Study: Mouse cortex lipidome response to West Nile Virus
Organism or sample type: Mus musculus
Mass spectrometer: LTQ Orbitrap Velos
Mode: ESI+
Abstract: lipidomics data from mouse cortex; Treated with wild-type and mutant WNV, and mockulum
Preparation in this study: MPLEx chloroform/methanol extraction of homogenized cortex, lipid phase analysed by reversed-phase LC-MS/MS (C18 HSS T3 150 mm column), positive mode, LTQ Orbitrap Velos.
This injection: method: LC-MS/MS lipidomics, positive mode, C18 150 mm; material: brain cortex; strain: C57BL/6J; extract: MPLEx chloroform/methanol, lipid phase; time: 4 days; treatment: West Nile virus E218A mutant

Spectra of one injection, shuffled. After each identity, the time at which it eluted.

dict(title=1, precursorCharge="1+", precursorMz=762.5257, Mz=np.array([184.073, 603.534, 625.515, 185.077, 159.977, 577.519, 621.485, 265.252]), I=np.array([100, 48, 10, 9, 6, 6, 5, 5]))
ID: Ion C40H77NO10P+, likely [M+H]+ of C40H76NO10P; structure open. Likely class: Glycerophospholipids. Estimated probability 0.95. RT 3067 s.
Annotated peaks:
- 184.073: C5H15NO4P+
- 265.252: C18H33O+
- 577.519: C37H69O4+
- 603.534: C39H71O4+
- 621.485: C34H70O7P+
- 625.515: C34H74O7P+

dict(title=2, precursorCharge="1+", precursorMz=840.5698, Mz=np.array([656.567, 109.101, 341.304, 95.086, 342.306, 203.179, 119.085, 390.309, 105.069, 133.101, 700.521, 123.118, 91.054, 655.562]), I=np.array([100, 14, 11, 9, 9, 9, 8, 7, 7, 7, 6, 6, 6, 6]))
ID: Composition C46H83NO10P+; not identified further. Likely class: Glycerophospholipids. Estimated probability 0.95. RT 3206 s.
Annotated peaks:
- 91.054: C7H7+
- 95.086: C7H11+
- 105.069: C8H9+
- 109.101: C8H13+
- 119.085: C9H11+
- 133.101: C10H13+
- 203.179: C15H23+
- 341.304: C21H41O3+
- 655.562: C43H75O4+

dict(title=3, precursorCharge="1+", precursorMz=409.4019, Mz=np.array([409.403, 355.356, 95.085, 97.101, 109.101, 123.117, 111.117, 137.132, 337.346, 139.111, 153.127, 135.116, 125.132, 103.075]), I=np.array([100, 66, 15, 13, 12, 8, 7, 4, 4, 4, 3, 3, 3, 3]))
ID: Formula only (level 4): C27H52O2, [M+H]+. RT 3371 s.
Annotated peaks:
- 95.085: C7H11+
- 97.101: C7H13+
- 103.075: C5H11O2+
- 109.101: C8H13+
- 111.117: C8H15+
- 123.117: C9H15+
- 125.132: C9H17+
- 135.116: C10H15+
- 137.132: C10H17+
- 139.111: C9H15O+
- 153.127: C10H17O+
- 337.346: C23H45O+
- 355.356: C23H47O2+
- 409.403: precursor

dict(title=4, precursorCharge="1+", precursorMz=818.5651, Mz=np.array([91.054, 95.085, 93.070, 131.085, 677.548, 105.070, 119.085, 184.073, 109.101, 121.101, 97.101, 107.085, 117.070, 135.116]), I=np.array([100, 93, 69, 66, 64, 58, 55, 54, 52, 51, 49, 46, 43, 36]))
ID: Composition C47H81NO8P+; not identified further. Likely class: Glycerophospholipids. Estimated probability 1.00. RT 3356 s.
Annotated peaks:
- 91.054: C7H7+
- 93.070: C7H9+
- 95.085: C7H11+
- 97.101: C7H13+
- 105.070: C8H9+
- 107.085: C8H11+
- 109.101: C8H13+
- 117.070: C9H9+
- 119.085: C9H11+
- 121.101: C9H13+
- 131.085: C10H11+
- 135.116: C10H15+
- 184.073: C5H15NO4P+
- 677.548: C45H73O4+

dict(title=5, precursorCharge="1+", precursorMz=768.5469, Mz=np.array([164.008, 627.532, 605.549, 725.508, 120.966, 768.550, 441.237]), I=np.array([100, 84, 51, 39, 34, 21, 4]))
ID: Lipid PE 36:1 (C41H80NO8P, [M+Na]+); chains and positions are not fixed. Estimated probability 0.97. RT 3494 s.
Annotated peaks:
- 164.008: C2H8NNaO4P+
- 441.237: C21H39NaO6P+
- 627.532: C39H72NaO4+
- 725.508: C39H75NaO8P+
- 768.550: precursor

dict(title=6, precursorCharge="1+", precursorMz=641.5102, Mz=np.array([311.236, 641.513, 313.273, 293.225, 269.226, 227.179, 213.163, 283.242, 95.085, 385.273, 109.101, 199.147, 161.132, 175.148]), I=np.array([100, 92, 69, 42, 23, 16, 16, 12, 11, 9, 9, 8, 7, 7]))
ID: Tentative composition C41H69O5+. RT 3489 s.
Annotated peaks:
- 95.085: C7H11+
- 109.101: C8H13+
- 161.132: C12H17+
- 175.148: C13H19+
- 199.147: C15H19+
- 213.163: C16H21+
- 227.179: C17H23+
- 269.226: C20H29+
- 283.242: C21H31+
- 293.225: C22H29+
- 311.236: C22H31O+
- 313.273: C19H37O3+
- 385.273: C25H37O3+
- 641.513: precursor

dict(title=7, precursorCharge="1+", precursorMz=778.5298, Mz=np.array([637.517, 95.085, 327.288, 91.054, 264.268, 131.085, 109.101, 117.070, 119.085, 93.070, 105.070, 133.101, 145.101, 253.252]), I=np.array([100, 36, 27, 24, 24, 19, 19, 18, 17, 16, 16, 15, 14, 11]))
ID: Tentative composition C44H77NO8P+. RT 3246 s.
Annotated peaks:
- 91.054: C7H7+
- 93.070: C7H9+
- 95.085: C7H11+
- 105.070: C8H9+
- 109.101: C8H13+
- 117.070: C9H9+
- 119.085: C9H11+
- 131.085: C10H11+
- 133.101: C10H13+
- 145.101: C11H13+
- 253.252: C17H33O+
- 264.268: C18H34N+
- 327.288: C20H39O3+
- 637.517: C42H69O4+

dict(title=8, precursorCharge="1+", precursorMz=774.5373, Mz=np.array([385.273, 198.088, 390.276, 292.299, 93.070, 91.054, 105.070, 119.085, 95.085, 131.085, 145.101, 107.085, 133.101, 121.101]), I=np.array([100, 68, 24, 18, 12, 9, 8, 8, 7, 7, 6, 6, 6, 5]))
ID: PE O-40:8, C45H76NO7P, [M+H]+ (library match). Sum composition; the individual chains are not resolved. Class: ether phosphatidylethanolamine. RT 3262 s.
Annotated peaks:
- 91.054: C7H7+
- 93.070: C7H9+
- 95.085: C7H11+
- 105.070: C8H9+
- 107.085: C8H11+
- 119.085: C9H11+
- 121.101: C9H13+
- 131.085: C10H11+
- 133.101: C10H13+
- 145.101: C11H13+
- 198.088: C6H17NO4P+
- 292.299: C20H38N+
- 385.273: C25H37O3+
- 390.276: C20H41NO4P+

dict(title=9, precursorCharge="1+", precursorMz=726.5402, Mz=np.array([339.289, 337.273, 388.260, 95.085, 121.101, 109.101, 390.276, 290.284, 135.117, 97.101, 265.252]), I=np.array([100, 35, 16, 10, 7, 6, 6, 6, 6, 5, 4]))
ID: Ion C41H77NO7P+, likely [M+H]+ of C41H76NO7P; structure open. Likely class: Glycerophospholipids. Estimated probability 0.94. RT 3342 s.
Annotated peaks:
- 95.085: C7H11+
- 97.101: C7H13+
- 109.101: C8H13+
- 121.101: C9H13+
- 135.117: C10H15+
- 265.252: C18H33O+
- 290.284: C20H36N+
- 337.273: C21H37O3+
- 339.289: C21H39O3+
- 388.260: C20H39NO4P+
- 390.276: C20H41NO4P+

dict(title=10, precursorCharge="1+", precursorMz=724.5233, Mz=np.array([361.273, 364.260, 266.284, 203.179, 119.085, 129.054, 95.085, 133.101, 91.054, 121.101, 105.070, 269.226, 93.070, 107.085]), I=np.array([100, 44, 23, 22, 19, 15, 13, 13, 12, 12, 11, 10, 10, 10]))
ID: Composition C41H75NO7P+; not identified further. Likely class: Glycerophospholipids. Estimated probability 1.00. RT 3288 s.
Annotated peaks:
- 91.054: C7H7+
- 93.070: C7H9+
- 95.085: C7H11+
- 105.070: C8H9+
- 107.085: C8H11+
- 119.085: C9H11+
- 121.101: C9H13+
- 129.054: C6H9O3+
- 133.101: C10H13+
- 203.179: C15H23+
- 266.284: C18H36N+
- 269.226: C20H29+
- 361.273: C23H37O3+
- 364.260: C18H39NO4P+

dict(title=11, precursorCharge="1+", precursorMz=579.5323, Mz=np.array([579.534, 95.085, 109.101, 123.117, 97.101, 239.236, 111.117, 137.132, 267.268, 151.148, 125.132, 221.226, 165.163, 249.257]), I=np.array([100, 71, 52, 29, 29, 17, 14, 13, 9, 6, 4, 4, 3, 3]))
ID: Composition C37H71O4+; not identified further. Likely class: Glycerolipids. Estimated probability 1.00. RT 3191 s.
Annotated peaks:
- 95.085: C7H11+
- 97.101: C7H13+
- 109.101: C8H13+
- 111.117: C8H15+
- 123.117: C9H15+
- 125.132: C9H17+
- 137.132: C10H17+
- 151.148: C11H19+
- 165.163: C12H21+
- 221.226: C16H29+
- 239.236: C16H31O+
- 249.257: C18H33+
- 267.268: C18H35O+
- 579.534: precursor

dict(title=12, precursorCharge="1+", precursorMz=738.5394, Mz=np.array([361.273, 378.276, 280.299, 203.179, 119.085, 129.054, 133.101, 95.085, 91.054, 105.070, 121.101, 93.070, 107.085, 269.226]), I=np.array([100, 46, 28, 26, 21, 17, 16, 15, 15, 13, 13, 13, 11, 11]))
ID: Composition C42H77NO7P+; not identified further. Likely class: Glycerophospholipids. Estimated probability 1.00. RT 3392 s.
Annotated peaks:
- 91.054: C7H7+
- 93.070: C7H9+
- 95.085: C7H11+
- 105.070: C8H9+
- 107.085: C8H11+
- 119.085: C9H11+
- 121.101: C9H13+
- 129.054: C6H9O3+
- 133.101: C10H13+
- 203.179: C15H23+
- 269.226: C20H29+
- 280.299: C19H38N+
- 361.273: C23H37O3+
- 378.276: C19H41NO4P+

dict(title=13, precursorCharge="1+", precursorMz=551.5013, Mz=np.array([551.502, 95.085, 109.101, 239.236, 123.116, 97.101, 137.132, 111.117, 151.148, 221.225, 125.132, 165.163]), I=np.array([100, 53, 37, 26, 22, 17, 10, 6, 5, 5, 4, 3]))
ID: Composition C35H67O4+; not identified further. Likely class: Glycerolipids. Estimated probability 1.00. RT 2935 s.
Annotated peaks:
- 95.085: C7H11+
- 97.101: C7H13+
- 109.101: C8H13+
- 111.117: C8H15+
- 123.116: C9H15+
- 125.132: C9H17+
- 137.132: C10H17+
- 151.148: C11H19+
- 165.163: C12H21+
- 221.225: C16H29+
- 239.236: C16H31O+
- 551.502: precursor

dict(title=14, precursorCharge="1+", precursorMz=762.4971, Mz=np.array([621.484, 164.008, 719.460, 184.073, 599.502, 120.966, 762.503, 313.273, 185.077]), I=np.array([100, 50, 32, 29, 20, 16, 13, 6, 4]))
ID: Composition C41H74NNaO8P+; not identified further. Likely class: Glycerophospholipids. Estimated probability 0.94. RT 3182 s.
Annotated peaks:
- 164.008: C2H8NNaO4P+
- 313.273: C19H37O3+
- 621.484: C39H66NaO4+
- 719.460: C39H69NaO8P+
- 762.503: precursor

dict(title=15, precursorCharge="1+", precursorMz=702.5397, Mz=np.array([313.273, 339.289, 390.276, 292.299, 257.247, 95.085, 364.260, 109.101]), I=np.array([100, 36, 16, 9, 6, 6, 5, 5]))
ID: Composition C39H77NO7P+; not identified further. Likely class: Glycerophospholipids. Estimated probability 0.99. RT 3431 s.
Annotated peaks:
- 95.085: C7H11+
- 109.101: C8H13+
- 257.247: C16H33O2+
- 292.299: C20H38N+
- 313.273: C19H37O3+
- 339.289: C21H39O3+
- 364.260: C18H39NO4P+
- 390.276: C20H41NO4P+

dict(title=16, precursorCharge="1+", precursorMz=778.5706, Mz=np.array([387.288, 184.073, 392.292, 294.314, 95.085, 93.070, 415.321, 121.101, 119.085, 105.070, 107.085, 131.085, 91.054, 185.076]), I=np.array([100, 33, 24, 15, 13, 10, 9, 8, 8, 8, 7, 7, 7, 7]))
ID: Composition C45H81NO7P+; not identified further. Likely class: Glycerophospholipids. Estimated probability 1.00. RT 3488 s.
Annotated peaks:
- 91.054: C7H7+
- 93.070: C7H9+
- 95.085: C7H11+
- 105.070: C8H9+
- 107.085: C8H11+
- 119.085: C9H11+
- 121.101: C9H13+
- 131.085: C10H11+
- 184.073: C5H15NO4P+
- 294.314: C20H40N+
- 387.288: C25H39O3+
- 392.292: C20H43NO4P+
- 415.321: C27H43O3+

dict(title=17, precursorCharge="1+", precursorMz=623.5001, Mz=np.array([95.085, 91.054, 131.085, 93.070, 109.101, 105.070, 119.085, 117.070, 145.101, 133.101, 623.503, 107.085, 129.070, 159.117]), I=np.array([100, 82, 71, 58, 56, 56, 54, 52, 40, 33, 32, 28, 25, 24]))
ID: Composition C41H67O4+; not identified further. Likely class: Glycerolipids. Estimated probability 0.98. RT 3123 s.
Annotated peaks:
- 91.054: C7H7+
- 93.070: C7H9+
- 95.085: C7H11+
- 105.070: C8H9+
- 107.085: C8H11+
- 109.101: C8H13+
- 117.070: C9H9+
- 119.085: C9H11+
- 129.070: C10H9+
- 131.085: C10H11+
- 133.101: C10H13+
- 145.101: C11H13+
- 159.117: C12H15+
- 623.503: precursor

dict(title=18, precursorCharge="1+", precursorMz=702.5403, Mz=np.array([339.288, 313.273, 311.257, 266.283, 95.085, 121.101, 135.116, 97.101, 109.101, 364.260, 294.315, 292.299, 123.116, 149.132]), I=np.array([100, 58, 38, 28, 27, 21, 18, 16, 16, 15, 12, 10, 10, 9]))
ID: Ion C39H77NO7P+, likely [M+H]+ of C39H76NO7P; structure open. Likely class: Glycerophospholipids. Estimated probability 0.95. RT 3492 s.
Annotated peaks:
- 95.085: C7H11+
- 97.101: C7H13+
- 109.101: C8H13+
- 121.101: C9H13+
- 123.116: C9H15+
- 135.116: C10H15+
- 149.132: C11H17+
- 266.283: C18H36N+
- 292.299: C20H38N+
- 294.315: C20H40N+
- 311.257: C19H35O3+
- 313.273: C19H37O3+
- 339.288: C21H39O3+
- 364.260: C18H39NO4P+

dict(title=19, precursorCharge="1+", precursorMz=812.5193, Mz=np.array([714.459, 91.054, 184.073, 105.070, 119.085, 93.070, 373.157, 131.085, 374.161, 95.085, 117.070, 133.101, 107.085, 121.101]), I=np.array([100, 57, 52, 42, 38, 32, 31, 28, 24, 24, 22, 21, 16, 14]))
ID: Composition C47H75NO8P+; not identified further. Likely class: Glycerophospholipids. Estimated probability 1.00. RT 2950 s.
Annotated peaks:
- 91.054: C7H7+
- 93.070: C7H9+
- 95.085: C7H11+
- 105.070: C8H9+
- 107.085: C8H11+
- 117.070: C9H9+
- 119.085: C9H11+
- 121.101: C9H13+
- 131.085: C10H11+
- 133.101: C10H13+
- 184.073: C5H15NO4P+
- 373.157: C28H21O+
- 714.459: C42H67O7P+•

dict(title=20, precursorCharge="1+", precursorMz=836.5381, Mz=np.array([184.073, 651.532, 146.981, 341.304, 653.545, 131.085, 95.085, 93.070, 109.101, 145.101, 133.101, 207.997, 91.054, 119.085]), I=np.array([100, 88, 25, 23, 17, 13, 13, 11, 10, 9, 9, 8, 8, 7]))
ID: Ion C46H79NO10P+, likely [M+H]+ of C46H78NO10P; structure open. Likely class: Glycerophospholipids. Estimated probability 0.98. RT 3522 s.
Annotated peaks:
- 91.054: C7H7+
- 93.070: C7H9+
- 95.085: C7H11+
- 109.101: C8H13+
- 119.085: C9H11+
- 131.085: C10H11+
- 133.101: C10H13+
- 145.101: C11H13+
- 184.073: C5H15NO4P+
- 341.304: C21H41O3+

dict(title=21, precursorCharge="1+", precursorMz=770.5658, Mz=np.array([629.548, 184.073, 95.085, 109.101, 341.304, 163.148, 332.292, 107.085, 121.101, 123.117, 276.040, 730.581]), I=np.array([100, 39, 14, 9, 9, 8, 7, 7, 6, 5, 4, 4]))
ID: Composition C43H81NO8P+; not identified further. Likely class: Glycerophospholipids. Estimated probability 1.00. RT 3451 s.
Annotated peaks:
- 95.085: C7H11+
- 107.085: C8H11+
- 109.101: C8H13+
- 121.101: C9H13+
- 123.117: C9H15+
- 163.148: C12H19+
- 184.073: C5H15NO4P+
- 276.040: C13H11NO4P+
- 341.304: C21H41O3+
- 629.548: C41H73O4+

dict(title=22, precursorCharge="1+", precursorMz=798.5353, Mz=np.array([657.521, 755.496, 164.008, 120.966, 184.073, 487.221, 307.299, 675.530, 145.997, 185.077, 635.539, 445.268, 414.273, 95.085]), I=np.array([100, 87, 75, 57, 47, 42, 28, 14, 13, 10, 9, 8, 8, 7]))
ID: Composition C45H78NNaO7P+; not identified further. Likely class: Glycerophospholipids. Estimated probability 0.92. RT 3437 s.
Annotated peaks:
- 95.085: C7H11+
- 145.997: C2H6NNaO3P+
- 164.008: C2H8NNaO4P+
- 307.299: C21H39O+
- 414.273: C20H42NNaO4P+
- 445.268: C21H43NaO6P+
- 487.221: C25H37NaO6P+
- 755.496: C43H73NaO7P+

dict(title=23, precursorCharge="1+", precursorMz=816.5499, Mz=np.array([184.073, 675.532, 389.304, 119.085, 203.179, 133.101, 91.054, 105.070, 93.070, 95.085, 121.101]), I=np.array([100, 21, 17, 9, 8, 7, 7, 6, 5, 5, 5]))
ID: Composition C47H79NO8P+; not identified further. Likely class: Glycerophospholipids. Estimated probability 1.00. RT 3189 s.
Annotated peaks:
- 91.054: C7H7+
- 93.070: C7H9+
- 95.085: C7H11+
- 105.070: C8H9+
- 119.085: C9H11+
- 121.101: C9H13+
- 133.101: C10H13+
- 184.073: C5H15NO4P+
- 203.179: C15H23+
- 389.304: C25H41O3+

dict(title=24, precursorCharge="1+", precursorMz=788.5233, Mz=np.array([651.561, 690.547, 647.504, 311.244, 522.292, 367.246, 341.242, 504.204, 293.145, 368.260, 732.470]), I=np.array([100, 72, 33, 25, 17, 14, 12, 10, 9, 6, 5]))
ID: Level 3: PE 40:8 | C45H74NO8P | [M+H]+. RT 2966 s.
Annotated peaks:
- 367.246: C21H35O5+
- 647.504: C43H67O4+
- 690.547: C45H72NO4+

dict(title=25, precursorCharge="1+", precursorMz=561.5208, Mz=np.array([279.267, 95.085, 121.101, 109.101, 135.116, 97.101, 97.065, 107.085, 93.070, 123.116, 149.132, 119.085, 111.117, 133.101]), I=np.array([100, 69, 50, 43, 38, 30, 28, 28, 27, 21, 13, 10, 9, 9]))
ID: Tentative composition C37H69O3+. Estimated probability 0.87. RT 3449 s.
Annotated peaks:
- 93.070: C7H9+
- 95.085: C7H11+
- 97.065: C6H9O+
- 97.101: C7H13+
- 107.085: C8H11+
- 109.101: C8H13+
- 111.117: C8H15+
- 119.085: C9H11+
- 121.101: C9H13+
- 123.116: C9H15+
- 133.101: C10H13+
- 135.116: C10H15+
- 149.132: C11H17+
- 279.267: C19H35O+

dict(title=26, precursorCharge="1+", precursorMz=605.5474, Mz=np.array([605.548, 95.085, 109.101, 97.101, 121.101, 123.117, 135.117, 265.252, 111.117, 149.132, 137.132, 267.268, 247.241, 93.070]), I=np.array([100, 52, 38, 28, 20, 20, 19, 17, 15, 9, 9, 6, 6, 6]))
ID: Composition C39H73O4+; not identified further. Likely class: Glycerolipids. Estimated probability 0.96. RT 3563 s.
Annotated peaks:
- 93.070: C7H9+
- 95.085: C7H11+
- 97.101: C7H13+
- 109.101: C8H13+
- 111.117: C8H15+
- 121.101: C9H13+
- 123.117: C9H15+
- 135.117: C10H15+
- 137.132: C10H17+
- 149.132: C11H17+
- 247.241: C18H31+
- 265.252: C18H33O+
- 267.268: C18H35O+
- 605.548: precursor

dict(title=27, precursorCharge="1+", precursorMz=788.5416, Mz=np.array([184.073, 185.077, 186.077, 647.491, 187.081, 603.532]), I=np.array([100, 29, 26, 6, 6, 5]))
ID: Lipid PS 36:2 (C42H78NO10P, [M+H]+); chains and positions are not fixed. Estimated probability 0.90. RT 3158 s.
Annotated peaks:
- 184.073: C5H15NO4P+
- 603.532: C39H71O4+

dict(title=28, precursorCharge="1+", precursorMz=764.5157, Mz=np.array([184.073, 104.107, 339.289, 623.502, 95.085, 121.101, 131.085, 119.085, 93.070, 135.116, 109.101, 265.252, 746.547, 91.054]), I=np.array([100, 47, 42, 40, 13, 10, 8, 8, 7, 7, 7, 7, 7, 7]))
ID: Composition C43H75NO8P+; not identified further. Likely class: Glycerophospholipids. Estimated probability 0.98. RT 3065 s.
Annotated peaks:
- 91.054: C7H7+
- 93.070: C7H9+
- 95.085: C7H11+
- 104.107: C5H14NO+
- 109.101: C8H13+
- 119.085: C9H11+
- 121.101: C9H13+
- 131.085: C10H11+
- 135.116: C10H15+
- 184.073: C5H15NO4P+
- 265.252: C18H33O+
- 339.289: C21H39O3+
- 623.502: C41H67O4+

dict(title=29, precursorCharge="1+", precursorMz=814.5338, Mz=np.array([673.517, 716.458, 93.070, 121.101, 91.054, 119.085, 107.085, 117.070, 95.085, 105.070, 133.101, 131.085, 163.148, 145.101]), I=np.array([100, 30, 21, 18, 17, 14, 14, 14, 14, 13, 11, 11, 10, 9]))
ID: Composition C47H77NO8P+; not identified further. Likely class: Glycerophospholipids. Estimated probability 0.99. RT 3048 s.
Annotated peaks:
- 91.054: C7H7+
- 93.070: C7H9+
- 95.085: C7H11+
- 105.070: C8H9+
- 107.085: C8H11+
- 117.070: C9H9+
- 119.085: C9H11+
- 121.101: C9H13+
- 131.085: C10H11+
- 133.101: C10H13+
- 145.101: C11H13+
- 163.148: C12H19+
- 673.517: C45H69O4+
- 716.458: C45H65O5P+•

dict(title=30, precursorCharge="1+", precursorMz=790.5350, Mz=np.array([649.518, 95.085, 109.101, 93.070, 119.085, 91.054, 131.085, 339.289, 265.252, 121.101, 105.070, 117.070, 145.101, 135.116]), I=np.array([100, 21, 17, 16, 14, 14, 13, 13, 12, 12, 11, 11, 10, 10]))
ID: Composition C45H77NO8P+; not identified further. Likely class: Glycerophospholipids. Estimated probability 1.00. RT 3144 s.
Annotated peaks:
- 91.054: C7H7+
- 93.070: C7H9+
- 95.085: C7H11+
- 105.070: C8H9+
- 109.101: C8H13+
- 117.070: C9H9+
- 119.085: C9H11+
- 121.101: C9H13+
- 131.085: C10H11+
- 135.116: C10H15+
- 145.101: C11H13+
- 265.252: C18H33O+
- 339.289: C21H39O3+
- 649.518: C43H69O4+

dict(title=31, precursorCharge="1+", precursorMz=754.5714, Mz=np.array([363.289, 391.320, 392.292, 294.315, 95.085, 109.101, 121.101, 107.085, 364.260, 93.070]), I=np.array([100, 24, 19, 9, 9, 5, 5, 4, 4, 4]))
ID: Composition C43H81NO7P+; not identified further. Likely class: Glycerophospholipids. Estimated probability 1.00. RT 3539 s.
Annotated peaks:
- 93.070: C7H9+
- 95.085: C7H11+
- 107.085: C8H11+
- 109.101: C8H13+
- 121.101: C9H13+
- 294.315: C20H40N+
- 363.289: C23H39O3+
- 364.260: C18H39NO4P+
- 391.320: C25H43O3+
- 392.292: C20H43NO4P+

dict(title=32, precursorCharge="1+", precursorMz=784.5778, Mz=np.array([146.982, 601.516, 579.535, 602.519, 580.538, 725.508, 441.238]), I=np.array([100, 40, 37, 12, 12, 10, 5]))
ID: Tentative composition C42H84NNaO8P+. Likely class: Glycerophospholipids. Estimated probability 0.63. RT 3422 s.
Annotated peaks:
- 146.982: C2H5NaO4P+
- 441.238: C21H39NaO6P+
- 579.535: C37H71O4+
- 725.508: C39H75NaO8P+
